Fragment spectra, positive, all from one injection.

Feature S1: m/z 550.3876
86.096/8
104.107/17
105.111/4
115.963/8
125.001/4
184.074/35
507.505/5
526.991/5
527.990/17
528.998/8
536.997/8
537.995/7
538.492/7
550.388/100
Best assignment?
Assigned ions: 184.074 C5H15NO4P+, 104.107 C5H14NO+. Fragments are those of a lysophosphatidylcholine. Mass fits LPC 20:1, C28H56NO7P, as [M+H]+. It comes off at 535 s.

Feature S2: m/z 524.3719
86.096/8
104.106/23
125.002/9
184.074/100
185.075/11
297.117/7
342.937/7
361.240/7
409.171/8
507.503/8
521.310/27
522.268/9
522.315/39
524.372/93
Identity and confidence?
[M+H]+ of LPC 18:0, C26H54NO7P (rule-based lipid annotation). Branching and the place of the chain on the backbone are not determined. It comes off at 544 s.

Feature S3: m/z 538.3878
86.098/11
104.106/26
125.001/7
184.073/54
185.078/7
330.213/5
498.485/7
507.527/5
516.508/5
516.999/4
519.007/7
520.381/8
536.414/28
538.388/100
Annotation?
LPC 19:0, C27H56NO7P, [M+H]+; lysophosphatidylcholine by its class-specific fragments. Branching and the place of the chain on the backbone are not determined. It comes off at 550 s.

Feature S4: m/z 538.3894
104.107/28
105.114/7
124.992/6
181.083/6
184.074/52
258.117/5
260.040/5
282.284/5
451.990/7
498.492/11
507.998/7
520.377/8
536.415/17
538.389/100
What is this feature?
Assigned ions: 520.377 C27H55NO6P+, 184.074 C5H15NO4P+, 104.107 C5H14NO+. LPC 19:0, C27H56NO7P, [M+H]+; lysophosphatidylcholine by its class-specific fragments. It comes off at 551 s.

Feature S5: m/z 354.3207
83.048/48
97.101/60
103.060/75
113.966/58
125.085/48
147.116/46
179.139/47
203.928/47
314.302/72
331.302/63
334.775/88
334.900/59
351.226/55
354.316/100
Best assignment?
No confident match or formula. It comes off at 575 s.

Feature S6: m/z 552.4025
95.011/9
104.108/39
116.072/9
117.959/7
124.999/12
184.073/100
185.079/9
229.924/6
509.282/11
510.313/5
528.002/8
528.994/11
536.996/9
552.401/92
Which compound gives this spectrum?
Main product ions: 116.072 C5H10NO2+, 104.108 C5H14NO+. Fragments are those of a lysophosphatidylcholine. Mass fits LPC 20:0, C28H58NO7P, as [M+H]+. It comes off at 578 s.

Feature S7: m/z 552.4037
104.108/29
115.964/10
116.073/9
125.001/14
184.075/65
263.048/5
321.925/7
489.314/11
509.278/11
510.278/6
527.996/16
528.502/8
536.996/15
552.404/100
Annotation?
Fragments: 125.001 C2H6O4P+, 104.108 C5H14NO+. Level 3: LPC 20:0 | C28H58NO7P | [M+H]+. It comes off at 579 s.

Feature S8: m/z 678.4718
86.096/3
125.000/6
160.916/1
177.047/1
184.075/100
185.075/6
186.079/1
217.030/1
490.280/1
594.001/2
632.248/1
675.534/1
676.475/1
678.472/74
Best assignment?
Composition C35H69NO9P+; not identified further. Class: Glycerophospholipids. It comes off at 608 s.

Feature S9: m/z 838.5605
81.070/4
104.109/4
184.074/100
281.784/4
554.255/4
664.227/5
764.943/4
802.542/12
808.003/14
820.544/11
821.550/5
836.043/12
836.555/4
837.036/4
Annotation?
Assigned ions: 802.542 C46H77NO8P+, 184.074 C5H15NO4P+, 81.070 C6H9+. Composition C46H81NO10P+; not identified further. Class: Glycerophospholipids. It comes off at 615 s.

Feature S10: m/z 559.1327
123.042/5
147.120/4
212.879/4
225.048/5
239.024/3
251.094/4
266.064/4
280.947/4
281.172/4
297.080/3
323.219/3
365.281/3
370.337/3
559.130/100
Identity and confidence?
Unassigned. It comes off at 641 s.

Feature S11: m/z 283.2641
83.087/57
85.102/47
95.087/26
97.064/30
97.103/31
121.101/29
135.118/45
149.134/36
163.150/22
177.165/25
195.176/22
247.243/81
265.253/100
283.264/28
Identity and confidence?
Composition C18H35O2+; not identified further. It comes off at 642 s.

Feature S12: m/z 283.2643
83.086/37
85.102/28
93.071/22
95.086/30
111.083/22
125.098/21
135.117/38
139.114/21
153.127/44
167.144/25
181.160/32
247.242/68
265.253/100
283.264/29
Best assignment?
Composition C18H35O2+; not identified further. It comes off at 643 s.

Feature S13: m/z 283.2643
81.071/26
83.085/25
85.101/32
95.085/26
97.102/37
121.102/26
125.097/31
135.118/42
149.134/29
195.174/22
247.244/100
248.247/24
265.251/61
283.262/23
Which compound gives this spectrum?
Composition C18H35O2+; not identified further. It comes off at 644 s.

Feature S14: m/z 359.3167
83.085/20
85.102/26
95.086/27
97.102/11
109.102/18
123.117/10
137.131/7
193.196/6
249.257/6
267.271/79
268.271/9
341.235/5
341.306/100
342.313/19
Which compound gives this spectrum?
Losses: H2O (water) to 341.306. C21H42O4, [M+H]+: MG 18:0 or an isomer (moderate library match). The spectrum gives chain length, not branching or attachment site. (monoacylglycerol). It comes off at 647 s.

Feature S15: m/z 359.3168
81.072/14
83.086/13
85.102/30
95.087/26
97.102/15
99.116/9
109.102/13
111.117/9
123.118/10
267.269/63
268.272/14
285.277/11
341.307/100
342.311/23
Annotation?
Main product ions: 341.307 C21H41O3+, 267.269 C18H35O+, 95.087 C7H11+, 85.102 C6H13+. [M+H]+ of C21H42O4. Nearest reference: MG 18:0; the fit is partial. Belongs to monoacylglycerol. It comes off at 648 s.

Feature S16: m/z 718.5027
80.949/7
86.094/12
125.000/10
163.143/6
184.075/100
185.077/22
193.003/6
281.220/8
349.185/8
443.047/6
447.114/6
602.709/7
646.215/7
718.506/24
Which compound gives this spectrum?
Assigned ions: 184.075 C5H15NO4P+, 125.000 C2H6O4P+. Composition C38H73NO9P+; not identified further. Class: Glycerophospholipids. It comes off at 655 s.

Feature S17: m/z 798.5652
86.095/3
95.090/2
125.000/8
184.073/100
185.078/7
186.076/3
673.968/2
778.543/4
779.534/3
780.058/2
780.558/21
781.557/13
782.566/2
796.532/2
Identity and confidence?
Lipid PC 36:4;O (C44H80NO9P, [M+H]+); chains and positions are not fixed. It comes off at 661 s.

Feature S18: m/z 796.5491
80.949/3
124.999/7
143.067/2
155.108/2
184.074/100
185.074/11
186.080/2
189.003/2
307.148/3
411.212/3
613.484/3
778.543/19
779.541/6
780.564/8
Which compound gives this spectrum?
Composition C42H80NNaO9P+; not identified further. Another ion of the same compound would help confirm this. It comes off at 673 s.

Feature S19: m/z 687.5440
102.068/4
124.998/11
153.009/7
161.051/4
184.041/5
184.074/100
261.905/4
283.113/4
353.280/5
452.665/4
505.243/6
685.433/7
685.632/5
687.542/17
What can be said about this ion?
Level 3: SM 33:2;O2 | C38H75N2O6P | [M+H]+. It comes off at 677 s.

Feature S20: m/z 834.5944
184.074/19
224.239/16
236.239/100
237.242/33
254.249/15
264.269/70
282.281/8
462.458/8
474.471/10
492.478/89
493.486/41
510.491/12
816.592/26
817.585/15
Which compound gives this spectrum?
Ion C44H84NO13+, likely [M+H]+ of C44H83NO13; structure open. Class: Sphingolipids. It comes off at 680 s.

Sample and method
Organism or sample type: Homo sapiens
Instrument: maXis 4G
Preparation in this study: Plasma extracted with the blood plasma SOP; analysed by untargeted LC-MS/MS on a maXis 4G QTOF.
Clinical group: healthy
Material: blood plasma
Title: Nobel twin study blood plasma
